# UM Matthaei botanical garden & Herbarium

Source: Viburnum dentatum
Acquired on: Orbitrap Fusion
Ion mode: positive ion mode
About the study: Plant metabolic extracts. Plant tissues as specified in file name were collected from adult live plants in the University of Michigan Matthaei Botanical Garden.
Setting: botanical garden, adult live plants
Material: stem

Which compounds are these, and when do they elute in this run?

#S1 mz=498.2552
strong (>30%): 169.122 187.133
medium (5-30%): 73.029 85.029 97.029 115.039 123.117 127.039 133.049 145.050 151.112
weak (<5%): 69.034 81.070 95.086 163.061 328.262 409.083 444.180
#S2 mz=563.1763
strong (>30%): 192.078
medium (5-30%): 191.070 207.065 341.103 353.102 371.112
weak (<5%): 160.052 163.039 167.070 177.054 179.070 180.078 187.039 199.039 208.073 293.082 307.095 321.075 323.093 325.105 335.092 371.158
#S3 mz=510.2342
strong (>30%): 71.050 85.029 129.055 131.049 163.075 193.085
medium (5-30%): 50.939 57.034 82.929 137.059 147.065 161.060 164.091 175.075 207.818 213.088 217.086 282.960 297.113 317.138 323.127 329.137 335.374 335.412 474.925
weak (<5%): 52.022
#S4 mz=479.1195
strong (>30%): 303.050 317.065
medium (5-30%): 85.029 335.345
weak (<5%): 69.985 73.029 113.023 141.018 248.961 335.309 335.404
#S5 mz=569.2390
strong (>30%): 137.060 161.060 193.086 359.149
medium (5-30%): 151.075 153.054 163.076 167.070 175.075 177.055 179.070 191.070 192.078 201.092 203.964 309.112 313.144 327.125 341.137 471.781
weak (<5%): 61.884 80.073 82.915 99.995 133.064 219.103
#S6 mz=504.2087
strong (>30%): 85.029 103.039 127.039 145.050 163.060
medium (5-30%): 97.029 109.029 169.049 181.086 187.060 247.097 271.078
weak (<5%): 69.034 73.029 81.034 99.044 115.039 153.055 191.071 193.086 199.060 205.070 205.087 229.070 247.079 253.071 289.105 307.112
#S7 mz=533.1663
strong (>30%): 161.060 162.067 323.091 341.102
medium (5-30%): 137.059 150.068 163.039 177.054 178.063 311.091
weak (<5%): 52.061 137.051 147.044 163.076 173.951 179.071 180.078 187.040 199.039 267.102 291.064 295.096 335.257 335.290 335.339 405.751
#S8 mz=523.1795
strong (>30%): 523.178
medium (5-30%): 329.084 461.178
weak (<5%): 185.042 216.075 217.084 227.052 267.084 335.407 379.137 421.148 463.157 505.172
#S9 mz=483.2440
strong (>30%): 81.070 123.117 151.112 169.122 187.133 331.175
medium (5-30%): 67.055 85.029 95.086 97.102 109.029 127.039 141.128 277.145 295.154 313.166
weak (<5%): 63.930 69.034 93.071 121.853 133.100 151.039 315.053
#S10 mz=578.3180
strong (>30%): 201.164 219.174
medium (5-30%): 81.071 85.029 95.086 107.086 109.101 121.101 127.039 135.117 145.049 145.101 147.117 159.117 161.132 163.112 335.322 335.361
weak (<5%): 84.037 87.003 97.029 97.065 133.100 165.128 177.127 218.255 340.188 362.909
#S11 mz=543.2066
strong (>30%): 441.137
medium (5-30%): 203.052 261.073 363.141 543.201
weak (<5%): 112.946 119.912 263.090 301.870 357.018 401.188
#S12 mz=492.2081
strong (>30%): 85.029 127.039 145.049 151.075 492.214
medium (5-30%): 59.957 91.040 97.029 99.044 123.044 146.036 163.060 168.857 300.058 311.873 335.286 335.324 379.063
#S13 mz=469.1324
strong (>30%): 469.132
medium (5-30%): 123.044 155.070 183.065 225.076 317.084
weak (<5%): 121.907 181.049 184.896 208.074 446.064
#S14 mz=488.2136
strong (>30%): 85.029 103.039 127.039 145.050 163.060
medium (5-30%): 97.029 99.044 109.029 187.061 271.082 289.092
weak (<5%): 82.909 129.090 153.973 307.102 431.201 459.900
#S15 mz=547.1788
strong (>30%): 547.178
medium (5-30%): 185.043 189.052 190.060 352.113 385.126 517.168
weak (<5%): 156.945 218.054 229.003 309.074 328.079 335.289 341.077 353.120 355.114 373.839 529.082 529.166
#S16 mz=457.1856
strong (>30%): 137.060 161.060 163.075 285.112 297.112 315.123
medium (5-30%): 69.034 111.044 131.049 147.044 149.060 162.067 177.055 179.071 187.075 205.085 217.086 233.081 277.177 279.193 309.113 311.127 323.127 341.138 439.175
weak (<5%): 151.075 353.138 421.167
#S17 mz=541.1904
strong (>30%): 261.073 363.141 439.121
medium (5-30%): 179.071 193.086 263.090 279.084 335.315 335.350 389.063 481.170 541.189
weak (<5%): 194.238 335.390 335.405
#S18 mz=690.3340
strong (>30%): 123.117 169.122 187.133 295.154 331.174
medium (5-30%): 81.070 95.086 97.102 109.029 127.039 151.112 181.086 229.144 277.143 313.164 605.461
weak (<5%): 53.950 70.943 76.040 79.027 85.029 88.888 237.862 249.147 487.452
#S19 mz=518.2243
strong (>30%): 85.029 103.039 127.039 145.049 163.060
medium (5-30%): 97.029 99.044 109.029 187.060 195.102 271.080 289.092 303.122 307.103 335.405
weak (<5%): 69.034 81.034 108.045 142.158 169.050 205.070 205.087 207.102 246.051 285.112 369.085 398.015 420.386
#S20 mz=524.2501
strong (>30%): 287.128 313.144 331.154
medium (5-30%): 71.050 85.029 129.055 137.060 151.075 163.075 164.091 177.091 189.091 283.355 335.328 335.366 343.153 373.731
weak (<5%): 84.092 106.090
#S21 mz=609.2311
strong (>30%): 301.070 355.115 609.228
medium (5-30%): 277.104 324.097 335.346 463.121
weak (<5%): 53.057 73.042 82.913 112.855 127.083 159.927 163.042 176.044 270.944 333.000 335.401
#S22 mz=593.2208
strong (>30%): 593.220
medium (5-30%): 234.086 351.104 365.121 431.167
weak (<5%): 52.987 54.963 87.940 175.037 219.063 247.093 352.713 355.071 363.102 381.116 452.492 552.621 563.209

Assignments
S1 (498.2552): Likely formula C21H36O12 ([M+NH4]+, ion C21H40NO12+). tR 4.4 min.
S2 (563.1763): Likely formula C27H30O13 ([M+H]+, ion C27H31O13+). tR 5.1 min.
S3 (510.2342): Main product ions: 163.075 C10H11O2+, 85.029 C4H5O2+. Likely formula C25H32O10 ([M+NH4]+, ion C25H36NO10+). tR 5.3 min.
Possible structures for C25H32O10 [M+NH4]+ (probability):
- Massonianoside B, COc1cc(C2Oc3c(O)cc(CCCO)cc3C2CO)ccc1OC1OC(C)C(O)C(O)C1O: 16%
- COc1cc(C2Oc3cc(CCCO)ccc3OC2COC2OC(C)C(O)C(O)C2O)ccc1O: 5%
- none of these: 79%
S4 (479.1195): Fragment formulas: 317.065 C16H13O7+, 303.050 C15H11O7+, 85.029 C4H5O2+. Ion formula C22H23O12+; adduct and structure open. tR 4.8 min.
S5 (569.2390): Ion formula C31H37O10+; adduct and structure open. tR 5.6 min.
S6 (504.2087): Fragments: 145.050 C6H9O4+, 127.039 C6H7O3+, 103.039 C4H7O3+, 85.029 C4H5O2+. Likely formula C22H30O12 ([M+NH4]+, ion C22H34NO12+). tR 5.1 min.
S7 (533.1663): Likely formula C26H28O12 ([M+H]+, ion C26H29O12+). tR 5.2 min.
S8 (523.1795): Likely formula C23H32O12 ([M+Na]+, ion C23H32NaO12+). Likely class: Saccharolipids. tR 5.3 min.
Possible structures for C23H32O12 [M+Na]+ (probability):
- CC=Cc1cc(OC)c(OC2OC(COC(=O)CC(C)(O)CC(=O)O)C(O)C(O)C2O)c(OC)c1 (in silico): 17%
- none of these: 83%
S9 (483.2440): Likely formula C21H38O12 ([M+H]+, ion C21H39O12+). tR 4.3 min.
S10 (578.3180): Likely formula C27H44O12 ([M+NH4]+, ion C27H48NO12+). tR 5.1 min.
S11 (543.2066): [M+Na]+ of C23H36O13; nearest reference C1(OC(=O)CC(C)C)OC=C(COC2OC(CO)C(O)C(O)C2O)C2CC(O)C(O)(COC(C)=O)C12, or a close isomer. tR 4.8 min.
S12 (492.2081): [M+NH4]+ of 4-Allyl-o-phenylenebis(beta-D-glucopyranoside) (C21H30O12); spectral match. C=CCc1ccc(OC2OC(CO)C(O)C(O)C2O)c(OC2OC(CO)C(O)C(O)C2O)c1 Could also be C=CCc1ccc(OC2OC(COC3OC(CO)C(O)C(O)C3O)C(O)C(O)C2O)c(O)c1. Compound class: Organic oxygen compounds > Organooxygen compounds. tR 4.1 min.
S13 (469.1324): Likely formula C19H26O12 ([M+Na]+, ion C19H26NaO12+). tR 4.1 min.
S14 (488.2136): Likely formula C22H30O11 ([M+NH4]+, ion C22H34NO11+). Likely class: Saccharolipids. tR 5.4 min.
Possible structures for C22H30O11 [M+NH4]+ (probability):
- C=CCc1ccc(OC2OC(COC(=O)CC(C)(O)CC(=O)O)C(O)C(O)C2O)c(OC)c1 (in silico): 15%
- none of these: 85%
S15 (547.1788): Likely formula C25H32O12 ([M+Na]+, ion C25H32NaO12+). tR 4.3 min.
Possible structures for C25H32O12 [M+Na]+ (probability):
- COc1cc(C(=O)C(CO)Oc2ccc(CCCO)cc2OC2OC(CO)C(O)C(O)C2O)ccc1O (in silico): 17%
- none of these: 83%
S16 (457.1856): Peaks explained: 297.112 C18H17O4+, 285.112 C17H17O4+, 137.060 C8H9O2+. Ion formula C25H29O8+; adduct and structure open. tR 4.6 min.
S17 (541.1904): Likely formula C23H34O13 ([M+Na]+, ion C23H34NaO13+). Likely class: Prenol lipids. tR 5.1 min.
Possible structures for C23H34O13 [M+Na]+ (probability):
- CC(=O)OCC1(O)C(O)CC2C(COC3OC(CO)C(O)C(=O)C3O)=COC(OC(=O)CC(C)C)C21 (in silico): 13%
- none of these: 87%
S18 (690.3340): Likely formula C32H48O15 ([M+NH4]+, ion C32H52NO15+). Likely class: Saccharolipids. tR 5.6 min.
S19 (518.2243): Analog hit: 2-(hydroxymethyl)-6-[[3,4,5-trihydroxy-6-(4-prop-2-enylphenoxy)oxan-2-yl]methoxy]oxane-3,4,5-triol | C=CCc1ccc(OC2OC(COC3OC(CO)C(O)C(O)C3O)C(O)C(O)C2O)cc1 | [M+NH4]+ | delta +42.0106 | +C2H2O. That gives C23H32O12 ([M+NH4]+). The scaffold is a hypothesis. tR 5.3 min.
S20 (524.2501): Peaks explained: 331.154 C19H23O5+, 313.144 C19H21O4+, 287.128 C17H19O4+, 151.075 C9H11O2+. [M+NH4]+ of C26H34O10. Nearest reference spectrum Icariside E4, COc1cc(C2Oc3c(OC)cc(CCCO)cc3C2CO)ccc1OC1OC(C)C(O)C(O)C1O; the fit is partial, so an isomer is as likely. Belongs to Phenylpropanoids and polyketides / 2-arylbenzofuran flavonoids. tR 4.8 min.
S21 (609.2311): Likely formula C31H38O11 ([M+Na]+, ion C31H38NaO11+). tR 4.7 min.
S22 (593.2208): Likely formula C27H38O13 ([M+Na]+, ion C27H38NaO13+). tR 4.2 min.
Possible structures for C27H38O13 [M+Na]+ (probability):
- COc1cc(C(O)C(CO)Oc2c(OC)cc(CCCO)cc2OC)ccc1OC1OC(CO)C(O)C(O)C1O: 43%
- none of these: 57%
